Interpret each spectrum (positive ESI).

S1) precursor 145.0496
strong (>30%): 99.0441 [C5H7O2+]
medium (5-30%): 57.0340 [C3H5O+] 69.0338 [C4H5O+] 71.0494 [C4H7O+] 81.0337 [C5H5O+] 83.0128 [C4H3O2+] 85.0285 [C4H5O2+] 89.0386 97.0284 [C5H5O2+] 117.0334 117.0698 122.0192 127.0389 [C6H7O3+] 145.0494 [precursor]
weak (<5%): 53.0391 [C4H5+] 55.0183 71.0129 73.0288 97.0076 101.0233 [C4H5O3+] 105.0698 109.0284 118.0652 130.0776
Identity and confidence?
Composition C6H9O4+; not identified further. Retention time: 2.1 min.

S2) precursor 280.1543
strong (>30%): 162.0912 [C10H12NO+] 262.1440 [C15H20NO3+] 280.1540 [precursor]
medium (5-30%): 55.0548 [C4H7+] 83.0491 [C5H7O+] 101.0597 [C5H9O2+] 166.0503 [C8H8NO3+] 180.1018 [C10H14NO2+] 208.0968 [C11H14NO3+] 234.1342 236.1293
weak (<5%): 62.9622 69.0700 70.0653 [C4H8N+] 73.0650 [C4H9O+] 83.0610 91.0542 [C7H7+] 102.9261 110.1156 122.0597 [C7H8NO+] 136.0654 136.0759 [C8H10NO+] 147.0674 149.0705 150.0549 [C8H8NO2+] 165.0658 180.0654 [C9H10NO3+] 192.0646 194.1162 213.9556 234.0772 234.1132 [C13H16NO3+] 252.1230 [C13H18NO4+] 262.0694 262.1108
What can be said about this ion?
Composition C15H22NO4+; not identified further. Retention time: 2.1 min.

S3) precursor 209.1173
strong (>30%): 109.0648 [C7H9O+] 149.0960 [C10H13O+] 209.1162 [precursor]
medium (5-30%): 57.0340 [C3H5O+] 71.0494 [C4H7O+] 79.0545 [C6H7+] 81.0700 [C6H9+] 91.0541 [C7H7+] 93.0699 [C7H9+] 95.0491 [C6H7O+] 97.0647 [C6H9O+] 99.0805 [C6H11O+] 105.0698 [C8H9+] 107.0491 [C7H7O+] 107.0856 [C8H11+] 113.0596 [C6H9O2+] 119.0853 [C9H11+] 121.0647 [C8H9O+] 121.1011 131.0856 [C10H11+] 135.0804 [C9H11O+] 145.1012 [C11H13+] 149.0599 [C9H9O2+] 163.1117 [C11H15O+] 167.1067 [C10H15O2+] 173.0959 [C12H13O+] 191.0337 191.1064 [C12H15O2+]
weak (<5%): 67.0546 [C5H7+] 99.0441 [C5H7O2+] 117.0699 [C9H9+] 123.0803 [C8H11O+] 125.0596 [C7H9O2+] 135.1166 153.0548 163.0750
What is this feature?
Composition C12H17O3+; not identified further. Retention time: 2.1 min.

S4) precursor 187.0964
strong (>30%): 69.0338 [C4H5O+] 81.0336 [C5H5O+] 85.0285 [C4H5O2+] 109.0285 [C6H5O2+] 123.0804 [C8H11O+] 127.0389 [C6H7O3+] 151.0753 [C9H11O2+]
medium (5-30%): 53.0391 [C4H5+] 55.0183 [C3H3O+] 67.0546 [C5H7+] 69.0702 [C5H9+] 71.0494 [C4H7O+] 79.0543 [C6H7+] 81.0700 [C6H9+] 83.0129 [C4H3O2+] 91.0543 [C7H7+] 95.0854 [C7H11+] 97.0284 [C5H5O2+] 97.0648 [C6H9O+] 99.0440 [C5H7O2+] 107.0854 [C8H11+] 109.0649 [C7H9O+] 115.0584 131.0853 141.0909 [C8H13O2+] 145.0496 [C6H9O4+] 145.0650 145.1015 159.0804 169.0857 [C9H13O3+] 187.0957 [precursor]
weak (<5%): 57.0339 [C3H5O+] 61.0288 [C2H5O2+] 125.0590 [C7H9O2+] 151.1120 159.1169
Annotation?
Composition C9H15O4+; not identified further. Retention time: 2.1 min.

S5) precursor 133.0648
strong (>30%): 105.0699 [C8H9+] 133.0647 [precursor]
medium (5-30%): 79.0544 [C6H7+] 103.0542 [C8H7+]
weak (<5%): 55.0183 [C3H3O+] 91.0542 95.0491 115.0542
Annotation?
Likely formula C9H8O ([M+H]+, ion C9H9O+). Retention time: 2.1 min.
Structure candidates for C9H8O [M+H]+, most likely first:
6-methyl-1-benzofuran, Cc1ccc2ccoc2c1 0.04
4-Methylbenzofuran, Cc1cccc2occc12 0.03
5-methyl-1-benzofuran, Cc1ccc2occc2c1 0.03
not listed 0.90

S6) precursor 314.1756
strong (>30%): 58.0656 [C3H8N+] 314.1753 [precursor]
medium (5-30%): 70.0654 107.0491 [C7H7O+] 175.0758 [C11H11O2+] 201.1233 269.1171 [C17H17O3+] 271.1326 [C17H19O3+]
weak (<5%): 55.0548 86.0966 105.0698 121.0650 [C8H9O+] 137.0594 [C8H9O2+] 138.0551 143.0497 [C10H7O+] 145.0646 [C10H9O+] 151.0753 [C9H11O2+] 154.0506 156.0656 162.0549 183.1494 209.0965 [C15H13O+] 237.0912 [C16H13O2+] 239.1063 [C16H15O2+] 252.0738 270.0853 286.1300 296.0622 296.1141
What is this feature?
Formula C19H24NO3, ion [M]+. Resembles Lotusine (c1cc(O)ccc1CC1c2cc(OC)c(O)cc2CC[N+]1(C)C) but not peak for peak; possibly an isomer. Could also be Magnocurarine (COc1cc2c(cc1O)C(Cc1ccc(O)cc1)[N+](C)(C)CC2). Class: Organoheterocyclic compounds > Isoquinolines and derivatives. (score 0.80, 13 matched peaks). Retention time: 2.2 min.

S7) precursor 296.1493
strong (>30%): 178.0861 [C10H12NO2+] 278.1384 [C15H20NO4+] 296.1487 [precursor]
medium (5-30%): 55.0547 [C4H7+] 83.0491 [C5H7O+] 101.0597 [C5H9O2+] 196.0970 [C10H14NO3+]
weak (<5%): 59.0496 150.0912 [C9H12NO+] 196.0608 222.0621 232.1322 250.0559 250.1071 260.1274 [C15H18NO3+] 278.0742 278.1053
Which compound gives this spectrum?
Composition C15H22NO5+; not identified further. Retention time: 2.1 min.

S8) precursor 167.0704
strong (>30%): 93.0699 [C7H9+] 107.0491 [C7H7O+] 107.0855 121.0648 [C8H9O+] 167.0703 [precursor]
medium (5-30%): 55.0183 [C3H3O+] 68.9974 [C3HO2+] 69.0338 [C4H5O+] 79.0544 [C6H7+] 81.0337 [C5H5O+] 81.0700 [C6H9+] 83.0493 [C5H7O+] 85.0286 [C4H5O2+] 91.0542 [C7H7+] 95.0492 [C6H7O+] 95.0857 [C7H11+] 97.0648 [C6H9O+] 105.0700 [C8H9+] 109.0646 [C7H9O+] 111.0437 [C6H7O2+] 121.0283 [C7H5O2+] 121.1012 123.0441 [C7H7O2+] 123.0804 [C8H11O+] 125.0231 [C6H5O3+] 125.0598 [C7H9O2+] 125.0962 139.0389 [C7H7O3+] 139.0752 [C8H11O2+] 139.1114 143.0335 149.0598 [C9H9O2+] 149.0962 157.0493
weak (<5%): 103.0543 [C8H7+] 111.0803 [C7H11O+]
Identity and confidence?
Composition C9H11O3+; not identified further. Retention time: 2.0 min.

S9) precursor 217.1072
strong (>30%): 69.0702 [C5H9+] 97.0648 [C6H9O+] 115.0753 [C6H11O2+] 125.0597 [C7H9O2+] 143.0703 [C7H11O3+] 217.1074 [precursor]
medium (5-30%): 57.0340 [C3H5O+] 73.0651 [C4H9O+] 144.0809 153.0910 [C9H13O2+] 161.0809 [C7H13O4+] 173.0487
weak (<5%): 81.0701 137.0965 145.0762 171.1020 181.0863 189.0557 199.0275 199.1492
Annotation?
Likely formula C10H16O5 ([M+H]+, ion C10H17O5+). Retention time: 1.9 min.

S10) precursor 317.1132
strong (>30%): 211.0866 [C13H11N2O+] 299.1031 [C16H15N2O4+] 317.1139 [precursor]
medium (5-30%): 197.0712 [C12H9N2O+] 209.0714 [C13H9N2O+] 227.0818 [C13H11N2O2+] 239.0814 [C14H11N2O2+] 257.0925 [C14H13N2O3+]
weak (<5%): 83.9174 93.8608 148.9113 182.0840 198.0784 239.0610 240.0888 241.0976 [C14H13N2O2+] 253.0973 [C15H13N2O2+] 254.2051 263.0824 [C16H11N2O2+]
What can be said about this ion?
Likely formula C16H16N2O5 ([M+H]+, ion C16H17N2O5+). Likely class: Harmala alkaloids. Retention time: 1.9 min.

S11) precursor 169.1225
strong (>30%): 71.0494 [C4H7O+] 81.0701 [C6H9+] 95.0857 [C7H11+] 111.0441 [C6H7O2+] 123.0805 [C8H11O+] 123.1169 [C9H15+] 125.0597 [C7H9O2+]
medium (5-30%): 59.0496 [C3H7O+] 65.0390 [C5H5+] 67.0547 [C5H7+] 69.0339 [C4H5O+] 69.0702 [C5H9+] 79.0544 [C6H7+] 83.0494 [C5H7O+] 93.0335 93.0700 [C7H9+] 95.0491 [C6H7O+] 97.0649 [C6H9O+] 99.0443 [C5H7O2+] 99.0805 [C6H11O+] 105.0698 [C8H9+] 107.0855 [C8H11+] 109.0285 109.0650 [C7H9O+] 109.1012 [C8H13+] 110.0358 111.0804 [C7H11O+] 123.0442 125.0237 127.0388 139.1116 [C9H15O+] 141.0545 151.0391 151.0755 151.1119 [C10H15O+] 169.1224 [precursor]
What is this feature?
Likely formula C10H16O2 ([M+H]+, ion C10H17O2+). Retention time: 1.9 min.

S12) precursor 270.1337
strong (>30%): 138.0549 [C7H8NO2+] 270.1337 [precursor]
medium (5-30%): 55.0548 [C4H7+] 101.0599 [C5H9O2+] 156.0655 [C7H10NO3+] 170.0813 [C8H12NO3+] 224.0914 [C11H14NO4+] 252.1239 [C13H18NO4+]
weak (<5%): 59.0496 63.9411 69.0701 [C5H9+] 70.0650 73.0649 78.8882 83.0491 [C5H7O+] 107.0850 125.0957 [C8H13O+] 126.0994 154.0501 162.0919 [C10H12NO+] 180.0649 [C9H10NO3+] 208.0965 224.1286 [C12H18NO3+] 234.1121 [C13H16NO3+] 252.0858
What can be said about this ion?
Composition C13H20NO5+; not identified further. Retention time: 2.0 min.

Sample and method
Source given for the study: environmental samples
Instrument: Q Exactive
Run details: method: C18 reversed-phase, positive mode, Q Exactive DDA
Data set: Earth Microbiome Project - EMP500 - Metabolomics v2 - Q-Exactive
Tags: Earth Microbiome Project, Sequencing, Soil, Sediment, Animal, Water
